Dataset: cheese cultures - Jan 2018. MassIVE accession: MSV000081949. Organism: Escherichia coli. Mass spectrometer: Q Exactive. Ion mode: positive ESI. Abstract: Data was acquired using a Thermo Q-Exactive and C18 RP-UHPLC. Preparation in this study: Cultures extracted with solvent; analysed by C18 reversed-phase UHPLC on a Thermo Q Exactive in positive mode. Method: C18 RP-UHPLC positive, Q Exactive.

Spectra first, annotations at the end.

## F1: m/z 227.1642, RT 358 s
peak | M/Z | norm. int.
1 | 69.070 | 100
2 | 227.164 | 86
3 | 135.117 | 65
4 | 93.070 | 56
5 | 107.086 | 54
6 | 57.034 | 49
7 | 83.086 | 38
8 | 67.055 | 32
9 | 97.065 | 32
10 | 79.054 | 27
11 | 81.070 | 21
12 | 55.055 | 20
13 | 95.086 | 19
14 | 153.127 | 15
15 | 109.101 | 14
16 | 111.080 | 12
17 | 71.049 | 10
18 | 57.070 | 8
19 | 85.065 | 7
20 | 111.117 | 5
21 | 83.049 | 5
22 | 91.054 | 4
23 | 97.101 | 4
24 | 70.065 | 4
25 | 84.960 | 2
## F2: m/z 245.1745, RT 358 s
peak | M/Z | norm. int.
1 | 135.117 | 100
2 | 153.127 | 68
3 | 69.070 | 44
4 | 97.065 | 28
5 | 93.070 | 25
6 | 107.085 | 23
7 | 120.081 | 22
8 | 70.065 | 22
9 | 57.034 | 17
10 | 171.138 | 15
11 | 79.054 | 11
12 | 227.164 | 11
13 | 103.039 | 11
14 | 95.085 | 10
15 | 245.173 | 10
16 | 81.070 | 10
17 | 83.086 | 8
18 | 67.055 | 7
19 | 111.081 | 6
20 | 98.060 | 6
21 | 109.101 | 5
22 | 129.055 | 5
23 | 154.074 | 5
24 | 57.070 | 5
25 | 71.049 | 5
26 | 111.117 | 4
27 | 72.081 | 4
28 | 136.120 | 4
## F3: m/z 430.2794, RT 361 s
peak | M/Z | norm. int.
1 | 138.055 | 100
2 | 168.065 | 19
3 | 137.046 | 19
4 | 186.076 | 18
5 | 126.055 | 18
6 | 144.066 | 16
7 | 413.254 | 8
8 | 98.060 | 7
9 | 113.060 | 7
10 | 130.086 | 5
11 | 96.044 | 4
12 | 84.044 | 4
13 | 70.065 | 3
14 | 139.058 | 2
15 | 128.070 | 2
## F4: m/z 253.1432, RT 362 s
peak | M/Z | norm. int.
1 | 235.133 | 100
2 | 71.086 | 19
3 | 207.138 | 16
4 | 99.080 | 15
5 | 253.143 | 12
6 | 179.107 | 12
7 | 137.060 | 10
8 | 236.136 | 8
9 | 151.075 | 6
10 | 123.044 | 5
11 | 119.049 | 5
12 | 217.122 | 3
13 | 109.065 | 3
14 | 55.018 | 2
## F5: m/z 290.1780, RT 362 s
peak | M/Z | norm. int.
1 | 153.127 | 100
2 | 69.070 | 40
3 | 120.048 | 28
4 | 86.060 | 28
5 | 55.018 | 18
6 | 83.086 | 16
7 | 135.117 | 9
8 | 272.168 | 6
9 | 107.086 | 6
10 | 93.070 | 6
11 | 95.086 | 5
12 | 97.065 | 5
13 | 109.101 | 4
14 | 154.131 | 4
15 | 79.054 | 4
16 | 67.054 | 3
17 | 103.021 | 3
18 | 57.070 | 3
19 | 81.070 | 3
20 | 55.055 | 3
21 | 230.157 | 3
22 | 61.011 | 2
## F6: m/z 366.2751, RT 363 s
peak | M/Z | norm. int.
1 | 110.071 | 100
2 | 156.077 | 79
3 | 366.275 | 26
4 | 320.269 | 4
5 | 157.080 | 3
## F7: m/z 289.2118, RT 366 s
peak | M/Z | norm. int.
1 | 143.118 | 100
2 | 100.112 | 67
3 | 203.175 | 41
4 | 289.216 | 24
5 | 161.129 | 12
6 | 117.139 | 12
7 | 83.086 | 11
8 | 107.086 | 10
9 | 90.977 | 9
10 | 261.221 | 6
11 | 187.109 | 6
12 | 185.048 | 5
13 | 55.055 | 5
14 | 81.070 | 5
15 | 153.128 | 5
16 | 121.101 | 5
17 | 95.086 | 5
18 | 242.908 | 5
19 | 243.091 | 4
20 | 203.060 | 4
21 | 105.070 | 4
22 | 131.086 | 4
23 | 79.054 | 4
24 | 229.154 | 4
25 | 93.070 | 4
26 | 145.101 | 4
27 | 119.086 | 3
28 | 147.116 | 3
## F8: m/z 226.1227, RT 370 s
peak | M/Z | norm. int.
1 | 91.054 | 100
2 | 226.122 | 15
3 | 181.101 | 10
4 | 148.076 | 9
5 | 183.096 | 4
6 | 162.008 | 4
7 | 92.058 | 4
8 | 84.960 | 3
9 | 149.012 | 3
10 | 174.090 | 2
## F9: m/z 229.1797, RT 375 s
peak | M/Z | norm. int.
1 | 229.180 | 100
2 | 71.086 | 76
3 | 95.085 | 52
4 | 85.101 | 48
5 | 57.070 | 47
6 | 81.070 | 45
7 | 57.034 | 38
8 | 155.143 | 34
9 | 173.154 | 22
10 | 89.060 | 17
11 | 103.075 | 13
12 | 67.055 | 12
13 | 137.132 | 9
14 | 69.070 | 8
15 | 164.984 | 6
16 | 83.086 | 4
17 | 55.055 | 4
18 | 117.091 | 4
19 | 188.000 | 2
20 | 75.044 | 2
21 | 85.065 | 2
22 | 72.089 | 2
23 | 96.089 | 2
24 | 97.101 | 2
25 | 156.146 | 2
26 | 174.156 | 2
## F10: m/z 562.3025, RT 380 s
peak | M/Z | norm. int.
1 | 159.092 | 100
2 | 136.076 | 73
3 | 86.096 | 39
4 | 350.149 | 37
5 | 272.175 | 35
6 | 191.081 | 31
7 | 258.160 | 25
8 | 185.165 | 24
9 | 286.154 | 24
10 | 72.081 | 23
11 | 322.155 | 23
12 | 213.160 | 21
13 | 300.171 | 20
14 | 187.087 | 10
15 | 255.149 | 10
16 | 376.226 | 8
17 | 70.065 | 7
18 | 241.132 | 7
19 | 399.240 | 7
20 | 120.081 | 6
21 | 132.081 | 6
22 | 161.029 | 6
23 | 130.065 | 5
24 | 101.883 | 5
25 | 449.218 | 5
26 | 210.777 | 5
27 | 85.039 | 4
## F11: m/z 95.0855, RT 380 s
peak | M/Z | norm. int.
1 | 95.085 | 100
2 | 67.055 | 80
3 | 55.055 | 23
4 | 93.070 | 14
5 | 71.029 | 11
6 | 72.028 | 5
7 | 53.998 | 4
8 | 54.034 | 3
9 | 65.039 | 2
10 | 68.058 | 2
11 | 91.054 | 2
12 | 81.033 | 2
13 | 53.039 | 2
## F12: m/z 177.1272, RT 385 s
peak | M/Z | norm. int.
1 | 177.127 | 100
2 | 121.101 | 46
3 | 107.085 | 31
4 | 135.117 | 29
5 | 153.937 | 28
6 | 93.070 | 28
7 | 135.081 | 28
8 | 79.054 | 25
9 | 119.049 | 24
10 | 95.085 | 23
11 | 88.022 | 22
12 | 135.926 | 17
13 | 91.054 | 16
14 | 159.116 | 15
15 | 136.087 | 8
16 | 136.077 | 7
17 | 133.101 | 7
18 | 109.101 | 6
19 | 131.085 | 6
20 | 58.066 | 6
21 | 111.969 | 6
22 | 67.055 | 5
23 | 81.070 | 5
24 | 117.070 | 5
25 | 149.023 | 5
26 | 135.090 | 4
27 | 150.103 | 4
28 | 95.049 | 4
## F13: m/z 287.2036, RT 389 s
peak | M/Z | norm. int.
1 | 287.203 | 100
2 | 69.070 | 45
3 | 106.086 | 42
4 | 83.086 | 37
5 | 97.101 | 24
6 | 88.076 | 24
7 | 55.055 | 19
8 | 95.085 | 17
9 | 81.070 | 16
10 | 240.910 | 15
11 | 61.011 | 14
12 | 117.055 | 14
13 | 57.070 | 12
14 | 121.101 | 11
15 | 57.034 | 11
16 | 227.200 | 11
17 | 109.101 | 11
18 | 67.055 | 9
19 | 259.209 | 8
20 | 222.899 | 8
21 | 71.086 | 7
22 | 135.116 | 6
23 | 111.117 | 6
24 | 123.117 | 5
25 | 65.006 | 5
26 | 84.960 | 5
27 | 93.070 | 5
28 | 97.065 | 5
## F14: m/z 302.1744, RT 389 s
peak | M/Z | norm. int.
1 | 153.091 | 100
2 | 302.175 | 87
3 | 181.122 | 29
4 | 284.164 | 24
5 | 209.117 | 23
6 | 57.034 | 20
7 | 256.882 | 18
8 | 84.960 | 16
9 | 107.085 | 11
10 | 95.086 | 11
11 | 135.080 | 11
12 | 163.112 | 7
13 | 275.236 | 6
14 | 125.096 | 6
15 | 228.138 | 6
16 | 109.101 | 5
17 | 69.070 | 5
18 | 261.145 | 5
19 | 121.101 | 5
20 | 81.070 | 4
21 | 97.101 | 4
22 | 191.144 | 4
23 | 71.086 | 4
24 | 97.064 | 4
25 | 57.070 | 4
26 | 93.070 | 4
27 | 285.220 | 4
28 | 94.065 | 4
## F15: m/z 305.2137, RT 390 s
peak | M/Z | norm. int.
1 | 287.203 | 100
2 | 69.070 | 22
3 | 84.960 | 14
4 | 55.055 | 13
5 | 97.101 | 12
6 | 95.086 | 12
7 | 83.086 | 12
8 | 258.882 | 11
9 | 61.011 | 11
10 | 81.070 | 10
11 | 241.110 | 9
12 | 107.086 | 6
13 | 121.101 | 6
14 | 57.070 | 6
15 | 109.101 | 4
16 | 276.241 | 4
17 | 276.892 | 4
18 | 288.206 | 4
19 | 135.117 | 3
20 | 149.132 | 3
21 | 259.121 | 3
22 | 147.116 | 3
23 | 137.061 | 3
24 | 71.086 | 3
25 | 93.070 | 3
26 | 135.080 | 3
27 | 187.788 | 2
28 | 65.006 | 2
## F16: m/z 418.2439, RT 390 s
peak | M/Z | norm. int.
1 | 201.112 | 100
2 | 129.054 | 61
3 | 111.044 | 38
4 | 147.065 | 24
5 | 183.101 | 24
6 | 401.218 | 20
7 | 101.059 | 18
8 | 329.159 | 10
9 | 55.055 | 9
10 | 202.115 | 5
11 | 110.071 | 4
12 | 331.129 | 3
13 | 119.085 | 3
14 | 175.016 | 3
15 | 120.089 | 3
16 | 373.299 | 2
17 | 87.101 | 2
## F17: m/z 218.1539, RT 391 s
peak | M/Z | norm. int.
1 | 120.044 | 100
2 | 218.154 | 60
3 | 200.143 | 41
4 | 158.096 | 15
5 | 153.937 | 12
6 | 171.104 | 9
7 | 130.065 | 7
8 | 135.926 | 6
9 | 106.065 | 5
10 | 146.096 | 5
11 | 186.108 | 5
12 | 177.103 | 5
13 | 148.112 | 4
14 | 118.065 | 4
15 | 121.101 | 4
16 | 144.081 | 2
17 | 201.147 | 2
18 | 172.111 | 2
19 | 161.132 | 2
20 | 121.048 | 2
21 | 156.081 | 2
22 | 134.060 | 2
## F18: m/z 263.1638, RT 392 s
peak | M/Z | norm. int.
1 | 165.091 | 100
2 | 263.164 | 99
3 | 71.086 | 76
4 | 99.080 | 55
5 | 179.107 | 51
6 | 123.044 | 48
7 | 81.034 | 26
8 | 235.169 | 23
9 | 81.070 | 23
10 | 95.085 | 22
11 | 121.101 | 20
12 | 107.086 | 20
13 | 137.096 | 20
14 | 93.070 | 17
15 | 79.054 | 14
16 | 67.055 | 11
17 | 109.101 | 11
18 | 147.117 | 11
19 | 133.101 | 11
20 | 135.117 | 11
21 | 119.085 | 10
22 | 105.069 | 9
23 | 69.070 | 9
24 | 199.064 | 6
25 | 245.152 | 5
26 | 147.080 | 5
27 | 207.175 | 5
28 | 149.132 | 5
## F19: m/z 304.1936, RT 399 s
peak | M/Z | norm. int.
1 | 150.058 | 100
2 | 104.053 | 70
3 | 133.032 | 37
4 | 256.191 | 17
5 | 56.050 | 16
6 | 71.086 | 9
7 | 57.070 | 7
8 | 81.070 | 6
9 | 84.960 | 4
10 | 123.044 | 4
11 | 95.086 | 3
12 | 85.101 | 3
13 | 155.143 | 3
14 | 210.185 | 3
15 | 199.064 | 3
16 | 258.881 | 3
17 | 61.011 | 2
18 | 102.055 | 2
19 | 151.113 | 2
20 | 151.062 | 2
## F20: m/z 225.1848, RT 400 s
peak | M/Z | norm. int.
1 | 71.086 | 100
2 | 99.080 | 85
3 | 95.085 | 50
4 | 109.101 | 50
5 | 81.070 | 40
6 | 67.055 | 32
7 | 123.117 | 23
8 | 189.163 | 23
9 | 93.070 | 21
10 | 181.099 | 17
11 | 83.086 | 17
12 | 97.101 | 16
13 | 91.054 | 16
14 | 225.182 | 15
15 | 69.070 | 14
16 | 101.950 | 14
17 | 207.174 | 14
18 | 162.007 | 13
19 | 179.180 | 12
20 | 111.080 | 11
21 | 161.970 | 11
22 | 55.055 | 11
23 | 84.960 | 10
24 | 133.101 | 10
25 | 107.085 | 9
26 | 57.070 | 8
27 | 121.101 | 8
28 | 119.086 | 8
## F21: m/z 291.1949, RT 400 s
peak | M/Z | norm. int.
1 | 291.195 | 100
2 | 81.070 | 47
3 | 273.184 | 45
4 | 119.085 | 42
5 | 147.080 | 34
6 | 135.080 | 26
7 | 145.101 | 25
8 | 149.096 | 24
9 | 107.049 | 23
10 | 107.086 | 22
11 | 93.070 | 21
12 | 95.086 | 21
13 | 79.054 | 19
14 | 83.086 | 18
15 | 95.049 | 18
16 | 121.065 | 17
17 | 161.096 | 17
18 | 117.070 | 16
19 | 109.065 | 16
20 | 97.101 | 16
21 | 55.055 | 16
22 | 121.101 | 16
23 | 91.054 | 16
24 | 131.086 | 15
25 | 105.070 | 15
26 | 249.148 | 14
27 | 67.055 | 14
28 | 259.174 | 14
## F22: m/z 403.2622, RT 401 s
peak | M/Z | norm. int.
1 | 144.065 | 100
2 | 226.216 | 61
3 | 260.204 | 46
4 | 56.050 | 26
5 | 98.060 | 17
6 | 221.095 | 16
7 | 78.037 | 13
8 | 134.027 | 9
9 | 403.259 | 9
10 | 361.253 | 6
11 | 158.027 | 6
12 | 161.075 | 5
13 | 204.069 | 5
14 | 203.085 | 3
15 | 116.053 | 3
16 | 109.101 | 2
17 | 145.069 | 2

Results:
F1 (227.1642): Ion formula C13H23O3+; adduct and structure open. Confidence 1.00.
Peak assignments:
- 55.055 = C4H7+
- 57.034 = C3H5O+
- 57.070 = C4H9+
- 67.055 = C5H7+
- 69.070 = C5H9+
- 71.049 = C4H7O+
- 79.054 = C6H7+
- 81.070 = C6H9+
- 83.049 = C5H7O+
- 83.086 = C6H11+
- 85.065 = C5H9O+
- 91.054 = C7H7+
- 93.070 = C7H9+
- 95.086 = C7H11+
- 97.065 = C6H9O+
- 97.101 = C7H13+
- 107.086 = C8H11+
- 109.101 = C8H13+
- 111.080 = C7H11O+
- 111.117 = C8H15+
- 135.117 = C10H15+ (loss of C3H8O3)
- 153.127 = C10H17O+ (loss of C3H6O2)
- 227.164 = C13H23O3+ (precursor)
F2 (245.1745): C13H25O4+ fits the precursor and fragments; [M+H]+ of C13H24O4. Structure not assigned.
Peak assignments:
- 57.034 = C3H5O+
- 57.070 = C4H9+
- 67.055 = C5H7+
- 69.070 = C5H9+
- 71.049 = C4H7O+
- 79.054 = C6H7+
- 81.070 = C6H9+
- 83.086 = C6H11+
- 93.070 = C7H9+
- 95.085 = C7H11+
- 97.065 = C6H9O+
- 103.039 = C4H7O3+
- 107.085 = C8H11+
- 109.101 = C8H13+
- 111.081 = C7H11O+
- 111.117 = C8H15+
- 129.055 = C6H9O3+
- 135.117 = C10H15+
- 153.127 = C10H17O+ (loss of C3H8O3)
- 171.138 = C10H19O2+ (loss of C3H6O2)
- 227.164 = C13H23O3+ (loss of H2O)
- 245.173 = C13H25O4+ (precursor)
F3 (430.2794): Ion formula C22H40NO7+; adduct and structure open.
Peak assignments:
- 84.044 = C4H6NO+
- 96.044 = C5H6NO+
- 98.060 = C5H8NO+
- 113.060 = C6H9O2+
- 126.055 = C6H8NO2+
- 130.086 = C6H12NO2+
- 138.055 = C7H8NO2+
- 144.066 = C6H10NO3+
- 168.065 = C8H10NO3+
- 186.076 = C8H12NO4+
- 413.254 = C22H37O7+ (loss of NH3)
Ranked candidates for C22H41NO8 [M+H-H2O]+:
- CCCCCCCCCCCC(O)CC(=O)OC1C(O)C(CO)OC(O)C1NC(C)=O 0.09
- other 0.91
F4 (253.1432): C14H21O4+; most likely C14H20O4 as [M+H]+. No structure assigned.
Peak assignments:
- 71.086 = C5H11+
- 99.080 = C6H11O+
- 119.049 = C8H7O+
- 123.044 = C7H7O2+
- 137.060 = C8H9O2+
- 151.075 = C9H11O2+
- 179.107 = C11H15O2+ (loss of C3H6O2)
- 207.138 = C13H19O2+ (loss of CH2O2)
- 235.133 = C14H19O3+ (loss of H2O)
- 253.143 = C14H21O4+ (precursor)
F5 (290.1780): C14H28NO3S+; most likely C14H27NO3S as [M+H]+. No structure assigned.
Peak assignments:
- 55.018 = C3H3O+
- 69.070 = C5H9+
- 83.086 = C6H11+
- 86.060 = C4H8NO+
- 93.070 = C7H9+
- 95.086 = C7H11+
- 97.065 = C6H9O+
- 107.086 = C8H11+
- 109.101 = C8H13+
- 120.048 = C4H10NOS+
- 135.117 = C10H15+
- 153.127 = C10H17O+
- 272.168 = C14H26NO2S+ (loss of H2O)
Ranked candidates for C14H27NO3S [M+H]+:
- S-(2-acetamidoethyl) 3-hydroxydecanethioate, CCCCCCCC(O)CC(=O)SCCNC(C)=O 0.32
- S-(2-acetamidoethyl) 5-hydroxy-4,6-dimethyloctanethioate, CCC(C)C(O)C(C)CCC(=O)SCCNC(C)=O 0.04
- other 0.64
F6 (366.2751): C20H36N3O3+; most likely C20H35N3O3 as [M+H]+. No structure assigned.
Peak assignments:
- 110.071 = C5H8N3+
- 156.077 = C6H10N3O2+
- 366.275 = C20H36N3O3+ (precursor)
Ranked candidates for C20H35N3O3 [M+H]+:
- C14:0 N-Acyl Histidine, CCCCCCCCCCCCCC(=O)NC(Cc1cnc[nH]1)C(=O)O 0.14
- other 0.86
F7 (289.2118): C14H29N2O4+; most likely C14H28N2O4 as [M+H]+. No structure assigned.
Peak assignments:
- 55.055 = C4H7+
- 79.054 = C6H7+
- 81.070 = C6H9+
- 83.086 = C6H11+
- 95.086 = C7H11+
- 100.112 = C6H14N+
- 105.070 = C8H9+
- 107.086 = C8H11+
- 117.139 = C6H17N2+
- 121.101 = C9H13+
- 131.086 = C10H11+
- 143.118 = C7H15N2O+
- 153.128 = C10H17O+
- 161.129 = C7H17N2O2+
- 187.109 = C8H15N2O3+
- 203.175 = C10H23N2O2+ (loss of C4H6O2)
Ranked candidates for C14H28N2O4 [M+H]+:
- CC(C)OC(=O)NCCCCCCNC(=O)OC(C)C 0.18
- other 0.82
F8 (226.1227): Ion formula C15H16NO+; adduct and structure open. Confidence 1.00.
Peak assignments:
- 91.054 = C7H7+
- 148.076 = C9H10NO+ (loss of C6H6)
- 181.101 = C14H13+ (loss of CH3NO)
- 226.122 = C15H16NO+ (precursor)
F9 (229.1797): Ion formula C13H25O3+; adduct and structure open. Confidence 1.00.
Peak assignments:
- 55.055 = C4H7+
- 57.034 = C3H5O+
- 57.070 = C4H9+
- 67.055 = C5H7+
- 69.070 = C5H9+
- 71.086 = C5H11+
- 81.070 = C6H9+
- 83.086 = C6H11+
- 85.101 = C6H13+
- 95.085 = C7H11+
- 103.075 = C5H11O2+
- 117.091 = C6H13O2+
- 137.132 = C10H17+ (loss of C3H8O3)
- 155.143 = C10H19O+ (loss of C3H6O2)
- 173.154 = C10H21O2+ (loss of C3H4O)
- 229.180 = C13H25O3+ (precursor)
F10 (562.3025): C31H40N5O5+; most likely C31H39N5O5 as [M+H]+. No structure assigned. Class: Carboxylic acids and derivatives. Confidence 0.99.
Peak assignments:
- 70.065 = C4H8N+
- 72.081 = C4H10N+
- 85.039 = C3H5N2O+
- 86.096 = C5H12N+
- 120.081 = C8H10N+
- 130.065 = C9H8N+
- 132.081 = C9H10N+
- 136.076 = C8H10NO+
- 159.092 = C10H11N2+
- 185.165 = C10H21N2O+
- 187.087 = C11H11N2O+
- 191.081 = C10H11N2O2+
- 213.160 = C11H21N2O2+
- 255.149 = C16H19N2O+
- 258.160 = C15H20N3O+
- 272.175 = C16H22N3O+
- 286.154 = C16H20N3O2+
- 300.171 = C17H22N3O2+
- 322.155 = C19H20N3O2+
- 350.149 = C20H20N3O3+
- 376.226 = C25H30NO2+
- 399.240 = C22H31N4O3+
- 449.218 = C25H29N4O4+
F11 (95.0855): Ion formula C7H11+; adduct and structure open.
Peak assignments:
- 55.055 = C4H7+ (loss of C3H4)
- 67.055 = C5H7+ (loss of C2H4)
- 95.085 = C7H11+ (precursor)
F12 (177.1272): Ion formula C12H17O+; adduct and structure open. Confidence 1.00.
Peak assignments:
- 67.055 = C5H7+
- 79.054 = C6H7+ (loss of C6H10O)
- 81.070 = C6H9+ (loss of C6H8O)
- 91.054 = C7H7+ (loss of C5H10O)
- 93.070 = C7H9+ (loss of C5H8O)
- 95.049 = C6H7O+ (loss of C6H10)
- 95.085 = C7H11+ (loss of C5H6O)
- 107.085 = C8H11+ (loss of C4H6O)
- 109.101 = C8H13+ (loss of C4H4O)
- 117.070 = C9H9+ (loss of C3H8O)
- 119.049 = C8H7O+ (loss of C4H10)
- 121.101 = C9H13+ (loss of C3H4O)
- 131.085 = C10H11+ (loss of C2H6O)
- 133.101 = C10H13+ (loss of C2H4O)
- 135.081 = C9H11O+ (loss of C3H6)
- 135.117 = C10H15+ (loss of C2H2O)
- 159.116 = C12H15+ (loss of H2O)
- 177.127 = C12H17O+ (precursor)
F13 (287.2036): Ion formula C16H31O2S+; adduct and structure open. Another ion of the same compound would help confirm this.
Peak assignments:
- 55.055 = C4H7+
- 57.034 = C3H5O+
- 57.070 = C4H9+
- 61.011 = C2H5S+
- 65.006 = CH5OS+
- 67.055 = C5H7+
- 69.070 = C5H9+
- 71.086 = C5H11+
- 81.070 = C6H9+
- 83.086 = C6H11+
- 93.070 = C7H9+
- 95.085 = C7H11+
- 97.065 = C6H9O+
- 97.101 = C7H13+
- 109.101 = C8H13+
- 111.117 = C8H15+
- 121.101 = C9H13+
- 123.117 = C9H15+
- 135.116 = C10H15+
- 227.200 = C14H27O2+ (loss of C2H4S)
- 259.209 = C15H31OS+ (loss of CO)
- 287.203 = C16H31O2S+ (precursor)
F14 (302.1744): Formula C18H23NO3 ([M+H]+), rings plus double bonds: 8. No structure assigned.
Peak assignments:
- 57.034 = C3H5O+
- 69.070 = C5H9+
- 81.070 = C6H9+
- 95.086 = C7H11+
- 97.101 = C7H13+
- 107.085 = C8H11+
- 109.101 = C8H13+
- 121.101 = C9H13+
- 125.096 = C8H13O+
- 135.080 = C9H11O+
- 153.091 = C9H13O2+
- 163.112 = C11H15O+
- 181.122 = C11H17O2+
- 191.144 = C13H19O+
- 209.117 = C12H17O3+ (loss of C6H7N)
- 228.138 = C15H18NO+ (loss of C3H6O2)
- 284.164 = C18H22NO2+ (loss of H2O)
- 302.175 = C18H24NO3+ (precursor)
F15 (305.2137): C16H33O3S+; most likely C16H32O3S as [M+H]+. No structure assigned. Confidence 0.94.
Peak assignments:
- 55.055 = C4H7+
- 57.070 = C4H9+
- 61.011 = C2H5S+
- 69.070 = C5H9+
- 81.070 = C6H9+
- 83.086 = C6H11+
- 95.086 = C7H11+
- 97.101 = C7H13+
- 107.086 = C8H11+
- 121.101 = C9H13+
- 287.203 = C16H31O2S+ (loss of H2O)
F16 (418.2439): [M+NH4]+ of C20H32O8. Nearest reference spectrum (AA-BD)2 cylic, O=C1CCCCC(=O)OCCCCOC(=O)CCCCC(=O)OCCCCO1; the fit is partial, so an isomer is as likely.
Peak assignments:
- 55.055 = C4H7+
- 101.059 = C5H9O2+
- 111.044 = C6H7O2+
- 129.054 = C6H9O3+
- 147.065 = C6H11O4+
- 183.101 = C10H15O3+
- 201.112 = C10H17O4+
- 401.218 = C20H33O8+ (loss of NH3)
F17 (218.1539): C14H20NO+; most likely C14H19NO as [M+H]+. No structure assigned. Confidence 0.72.
Peak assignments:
- 106.065 = C7H8N+
- 118.065 = C8H8N+
- 120.044 = C7H6NO+ (loss of C7H14)
- 130.065 = C9H8N+ (loss of C5H12O)
- 146.096 = C10H12N+ (loss of C4H8O)
- 148.112 = C10H14N+ (loss of C4H6O)
- 158.096 = C11H12N+ (loss of C3H8O)
- 200.143 = C14H18N+ (loss of H2O)
- 218.154 = C14H20NO+ (precursor)
F18 (263.1638): Ion formula C16H23O3+; adduct and structure open. Confidence 0.98.
Peak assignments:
- 67.055 = C5H7+
- 69.070 = C5H9+
- 71.086 = C5H11+
- 79.054 = C6H7+
- 81.034 = C5H5O+
- 81.070 = C6H9+
- 93.070 = C7H9+
- 95.085 = C7H11+
- 99.080 = C6H11O+
- 105.069 = C8H9+
- 107.086 = C8H11+
- 109.101 = C8H13+
- 119.085 = C9H11+
- 121.101 = C9H13+
- 123.044 = C7H7O2+
- 133.101 = C10H13+
- 135.117 = C10H15+
- 137.096 = C9H13O+
- 147.080 = C10H11O+
- 147.117 = C11H15+
- 149.132 = C11H17+
- 165.091 = C10H13O2+ (loss of C6H10O)
- 179.107 = C11H15O2+ (loss of C5H8O)
- 207.175 = C14H23O+ (loss of C2O2)
- 235.169 = C15H23O2+ (loss of CO)
- 263.164 = C16H23O3+ (precursor)
F19 (304.1936): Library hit: C(CCCC)CCCCC(=O)NC(CCSC)C(=O)O; C15H29NO3S; [M+H]+. Isomers are not excluded.
Peak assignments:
- 56.050 = C3H6N+
- 57.070 = C4H9+ (piece *CCCC)
- 61.011 = C2H5S+
- 71.086 = C5H11+ (piece *CCCCC)
- 81.070 = C6H9+
- 85.101 = C6H13+ (piece *CCCCCC)
- 95.086 = C7H11+
- 102.055 = C4H8NO2+
- 104.053 = C4H10NS+
- 133.032 = C5H9O2S+ (piece *C(CCSC)C(=O)O)
- 150.058 = C5H12NO2S+ (piece *NC(CCSC)C(=O)O)
- 155.143 = C10H19O+ (piece *C(=O)CCCCCCCCC)
- 210.185 = C13H24NO+ (loss of C2H6O2S)
- 256.191 = C14H26NO3+ (loss of CH4S)
F20 (225.1848): Ion formula C14H25O2+; adduct and structure open.
Peak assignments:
- 55.055 = C4H7+
- 57.070 = C4H9+
- 67.055 = C5H7+
- 69.070 = C5H9+
- 71.086 = C5H11+
- 81.070 = C6H9+
- 83.086 = C6H11+
- 91.054 = C7H7+
- 93.070 = C7H9+
- 95.085 = C7H11+
- 97.101 = C7H13+
- 99.080 = C6H11O+
- 107.085 = C8H11+
- 109.101 = C8H13+
- 111.080 = C7H11O+
- 119.086 = C9H11+
- 121.101 = C9H13+
- 123.117 = C9H15+
- 179.180 = C13H23+ (loss of CH2O2)
- 189.163 = C14H21+ (loss of 2 H2O)
- 207.174 = C14H23O+ (loss of H2O)
F21 (291.1949): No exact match. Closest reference: FA 18:3;O2 ([M+H-H2O]+ 293.2111), shifted by -2.0157 (-H2). 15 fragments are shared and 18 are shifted. That gives C18H27O3+. The scaffold is a hypothesis.
Peak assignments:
- 55.055 = C4H7+
- 67.055 = C5H7+
- 79.054 = C6H7+
- 81.070 = C6H9+
- 83.086 = C6H11+
- 91.054 = C7H7+
- 93.070 = C7H9+
- 95.049 = C6H7O+
- 95.086 = C7H11+
- 97.101 = C7H13+
- 105.070 = C8H9+
- 107.049 = C7H7O+
- 107.086 = C8H11+
- 109.065 = C7H9O+
- 117.070 = C9H9+
- 119.085 = C9H11+
- 121.065 = C8H9O+
- 121.101 = C9H13+
- 131.086 = C10H11+
- 135.080 = C9H11O+
- 145.101 = C11H13+
- 147.080 = C10H11O+
- 149.096 = C10H13O+
- 161.096 = C11H13O+
- 273.184 = C18H25O2+ (loss of H2O)
- 291.195 = C18H27O3+ (precursor)
F22 (403.2622): C20H39N2O4S+ fits the precursor and fragments; [M+H]+ of C20H38N2O4S. Structure not assigned.
Peak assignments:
- 56.050 = C3H6N+
- 78.037 = C2H8NS+
- 98.060 = C5H8NO+
- 134.027 = C4H8NO2S+
- 144.065 = C6H10NO3+
- 158.027 = C6H8NO2S+
- 161.075 = C6H13N2OS+
- 204.069 = C8H14NO3S+
- 226.216 = C14H28NO+
- 260.204 = C14H30NOS+
- 361.253 = C18H37N2O3S+ (loss of C2H2O)
- 403.259 = C20H39N2O4S+ (precursor)
